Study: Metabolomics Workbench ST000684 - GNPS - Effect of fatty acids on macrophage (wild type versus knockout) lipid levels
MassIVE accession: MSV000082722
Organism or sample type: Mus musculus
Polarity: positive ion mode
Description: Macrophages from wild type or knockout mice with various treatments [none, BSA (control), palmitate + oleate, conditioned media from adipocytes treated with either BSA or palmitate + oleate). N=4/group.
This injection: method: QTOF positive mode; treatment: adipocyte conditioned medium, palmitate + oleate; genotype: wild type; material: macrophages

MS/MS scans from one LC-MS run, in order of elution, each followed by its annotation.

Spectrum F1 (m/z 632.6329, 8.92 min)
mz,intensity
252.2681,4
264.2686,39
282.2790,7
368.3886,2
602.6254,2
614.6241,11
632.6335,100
Ion formula C42H82NO2+; adduct and structure open. Likely class: Sphingolipids. Estimated probability 1.00.
Peaks: 632.6335 C42H82NO2+ (precursor) | 614.6241 C42H80NO+ loss of H2O | 602.6254 C41H80NO+ loss of CH2O | 368.3886 C24H50NO+ | 282.2790 C18H36NO+ | 264.2686 C18H34N+ | 252.2681 C17H34N+

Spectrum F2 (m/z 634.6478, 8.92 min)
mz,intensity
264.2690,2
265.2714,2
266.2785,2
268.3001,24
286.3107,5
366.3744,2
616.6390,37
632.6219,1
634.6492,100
Ion formula C42H84NO2+; adduct and structure open. Estimated probability 1.00.
Peaks: 634.6492 C42H84NO2+ (precursor) | 616.6390 C42H82NO+ loss of H2O | 366.3744 C24H48NO+ | 286.3107 C18H40NO+ | 268.3001 C18H38N+ | 264.2690 C18H34N+

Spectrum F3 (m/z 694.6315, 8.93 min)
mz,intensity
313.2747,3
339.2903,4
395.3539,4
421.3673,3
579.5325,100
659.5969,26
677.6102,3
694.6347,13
Likely formula C43H80O5 ([M+NH4]+, ion C43H84NO5+). Estimated probability 0.96.
Peaks: 694.6347 C43H84NO5+ (precursor) | 659.5969 C43H79O4+ loss of H2O + NH3 | 579.5325 C37H71O4+ | 395.3539 C25H47O3+ | 339.2903 C21H39O3+

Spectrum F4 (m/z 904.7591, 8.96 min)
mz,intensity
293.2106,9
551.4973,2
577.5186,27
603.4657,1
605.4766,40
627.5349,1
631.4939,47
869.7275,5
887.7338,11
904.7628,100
Tentative: TG 52:4;O2 (C55H98O8, [M+NH4]+). Class: triacylglycerol.
Peaks: 904.7628 C55H102NO8+ (precursor) | 887.7338 C55H99O8+ loss of NH3 | 631.4939 C39H67O6+ | 627.5349 C41H71O4+ | 605.4766 C37H65O6+ | 577.5186 C37H69O4+ | 293.2106 C18H29O3+

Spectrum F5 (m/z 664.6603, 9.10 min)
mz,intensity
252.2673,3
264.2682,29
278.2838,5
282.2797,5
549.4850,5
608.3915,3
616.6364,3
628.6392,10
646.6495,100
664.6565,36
Likely formula C43H85NO3 ([M+H]+, ion C43H86NO3+). Estimated probability 0.97.
Peaks: 664.6565 C43H86NO3+ (precursor) | 646.6495 C43H84NO2+ loss of H2O | 628.6392 C43H82NO+ loss of 2 H2O | 282.2797 C18H36NO+ | 278.2838 C19H36N+ | 264.2682 C18H34N+

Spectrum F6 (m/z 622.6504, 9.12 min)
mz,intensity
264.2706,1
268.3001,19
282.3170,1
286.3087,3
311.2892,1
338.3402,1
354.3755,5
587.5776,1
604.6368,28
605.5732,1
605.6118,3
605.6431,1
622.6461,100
Likely formula C41H83NO2 ([M+H]+, ion C41H84NO2+). Likely class: Fatty Acyls. Estimated probability 0.97.
Ranked candidates for C41H83NO2 [M+H]+: CCCCCCCCCCCCCCCCCCCCCCC(=O)NC(C)C(O)CCCCCCCCCCCCCCC (in silico) (0.19) | not listed (0.81)
Peaks: 622.6461 C41H84NO2+ (precursor) | 604.6368 C41H82NO+ loss of H2O | 286.3087 C18H40NO+ | 268.3001 C18H38N+

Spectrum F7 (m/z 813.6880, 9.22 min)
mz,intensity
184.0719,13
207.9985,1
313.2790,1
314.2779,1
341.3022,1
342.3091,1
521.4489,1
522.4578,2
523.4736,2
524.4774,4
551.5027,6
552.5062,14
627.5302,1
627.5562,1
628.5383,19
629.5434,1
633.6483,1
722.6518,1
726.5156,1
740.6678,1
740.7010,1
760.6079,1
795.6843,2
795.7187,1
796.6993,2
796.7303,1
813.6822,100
sphingomyelin; SM 42:2;O2; C47H93N2O6P; [M+H]+.
Peaks: 813.6822 C47H94N2O6P+ (precursor) | 740.6678 C45H91NO4P+ loss of C2H3NO2

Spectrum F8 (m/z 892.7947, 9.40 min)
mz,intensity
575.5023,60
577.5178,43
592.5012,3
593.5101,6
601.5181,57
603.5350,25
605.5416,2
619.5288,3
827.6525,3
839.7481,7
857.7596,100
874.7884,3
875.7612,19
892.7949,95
Likely formula C55H102O7 ([M+NH4]+, ion C55H106NO7+). Likely class: Glycerolipids. Estimated probability 0.99.
Peaks: 892.7949 C55H106NO7+ (precursor) | 857.7596 C55H101O6+ loss of H2O + NH3 | 839.7481 C55H99O5+ loss of 2 H2O + NH3 | 603.5350 C39H71O4+ | 593.5101 C37H69O5+ | 577.5178 C37H69O4+ | 575.5023 C37H67O4+
